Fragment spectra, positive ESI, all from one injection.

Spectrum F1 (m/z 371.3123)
{55.055, 79} C4H7+; {57.070, 289} C4H9+ (piece *CCCC); {71.086, 320} C5H11+; {83.049, 91} C5H7O+; {91.057, 106}; {98.984, 93}; {101.059, 719} C5H9O2+; {102.063, 42}; {111.043, 669} C6H7O2+; {112.046, 34}; {129.054, 999} C6H9O3+; {130.057, 48}; {147.064, 577} C6H11O4+; {148.067, 41}; {174.991, 27}
Annotation?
Level 2: Di(2-ethylhexyl) adipate | C22H42O4 | [M+H]+ | CCCCC(CC)COC(=O)CCCCC(=O)OCC(CC)CCCC. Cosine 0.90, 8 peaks. RT = 241 s

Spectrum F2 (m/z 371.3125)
{55.055, 73} C4H7+; {57.070, 221} C4H9+ (piece *CCCC); {71.086, 350} C5H11+; {83.049, 83} C5H7O+; {91.057, 128}; {98.984, 69}; {101.059, 704} C5H9O2+; {102.062, 40}; {111.043, 575} C6H7O2+; {112.047, 22}; {129.054, 999} C6H9O3+; {130.057, 63}; {147.064, 531} C6H11O4+; {148.068, 65}; {285.007, 27}
What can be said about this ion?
Level 2: Di(2-ethylhexyl) adipate | C22H42O4 | [M+H]+ | CCCCC(CC)COC(=O)CCCCC(=O)OCC(CC)CCCC. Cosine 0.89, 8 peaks. RT = 243 s

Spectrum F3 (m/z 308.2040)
{57.034, 45} C3H5O+; {59.049, 539} C3H7O+; {87.044, 194} C4H7O2+; {97.064, 20}; {101.059, 999} C5H9O2+; {115.075, 108} C6H11O2+; {117.091, 35}
What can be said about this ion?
The ion is C14H30NO6+. RT = 250 s

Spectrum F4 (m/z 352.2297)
{54.062, 25}; {57.034, 135} C3H5O+; {59.049, 929} C3H7O+; {87.044, 933} C4H7O2+; {97.065, 62} C6H9O+; {101.059, 999} C5H9O2+; {102.063, 40}; {115.075, 327} C6H11O2+; {117.090, 146} C6H13O2+; {174.804, 29}; {177.802, 42}; {263.823, 34}
Best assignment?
Ion C16H34NO7+; neutral C16H30O7, RDBE 2; structure open. RT = 251 s

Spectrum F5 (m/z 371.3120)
{55.055, 47} C4H7+; {57.070, 216} C4H9+ (piece *CCCC); {71.086, 367} C5H11+; {72.089, 27}; {83.049, 87} C5H7O+; {91.057, 149}; {98.984, 169}; {101.059, 789} C5H9O2+; {102.063, 30}; {111.043, 689} C6H7O2+; {112.047, 29}; {129.054, 999} C6H9O3+; {130.057, 40}; {147.064, 611} C6H11O4+; {148.068, 28}; {203.189, 22}; {234.093, 21}; {285.007, 32}
What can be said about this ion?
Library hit: Di(2-ethylhexyl) adipate; C22H42O4; [M+H]+; C(CCC)C(CC)COC(=O)CCCCC(=O)OCC(CC)CCCC. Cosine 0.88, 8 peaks. RT = 252 s

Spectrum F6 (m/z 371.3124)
{55.055, 50} C4H7+; {57.070, 266} C4H9+ (piece *CCCC); {71.086, 401} C5H11+; {83.049, 93} C5H7O+; {91.057, 132}; {98.955, 22}; {98.984, 79}; {101.059, 818} C5H9O2+; {102.062, 36}; {111.043, 716} C6H7O2+; {112.047, 44}; {129.054, 999} C6H9O3+; {130.057, 33}; {130.907, 24}; {143.069, 36}; {147.064, 578} C6H11O4+; {148.067, 35}; {159.124, 21}; {285.007, 37}; {317.929, 22}
Which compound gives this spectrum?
[M+H]+ of Di(2-ethylhexyl) adipate (C22H42O4); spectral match. CCCCC(CC)COC(=O)CCCCC(=O)OCC(CC)CCCC. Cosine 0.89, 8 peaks. RT = 254 s

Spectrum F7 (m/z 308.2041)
{57.034, 52} C3H5O+; {59.049, 468} C3H7O+; {87.044, 180} C4H7O2+; {97.064, 42} C6H9O+; {101.059, 999} C5H9O2+; {115.075, 107} C6H11O2+; {117.090, 46} C6H13O2+
What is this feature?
The ion is C14H30NO6+. RT = 261 s

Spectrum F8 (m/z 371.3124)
{55.055, 44} C4H7+; {57.070, 247} C4H9+ (piece *CCCC); {58.074, 25}; {71.086, 334} C5H11+; {83.049, 42} C5H7O+; {85.876, 21}; {91.057, 151}; {98.984, 156}; {101.059, 681} C5H9O2+; {102.063, 25}; {111.043, 625} C6H7O2+; {112.047, 22}; {129.054, 999} C6H9O3+; {130.057, 82}; {147.064, 562} C6H11O4+; {148.068, 30}; {205.953, 21}
Identity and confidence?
[M+H]+, C22H42O4, CCC(CCCC)COC(=O)CCCCC(=O)OCC(CC)CCCC, Di(2-ethylhexyl) adipate [level 2]. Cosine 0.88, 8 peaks. RT = 262 s

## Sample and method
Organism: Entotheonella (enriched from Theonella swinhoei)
Mass spectrometer: Q Exactive
Project: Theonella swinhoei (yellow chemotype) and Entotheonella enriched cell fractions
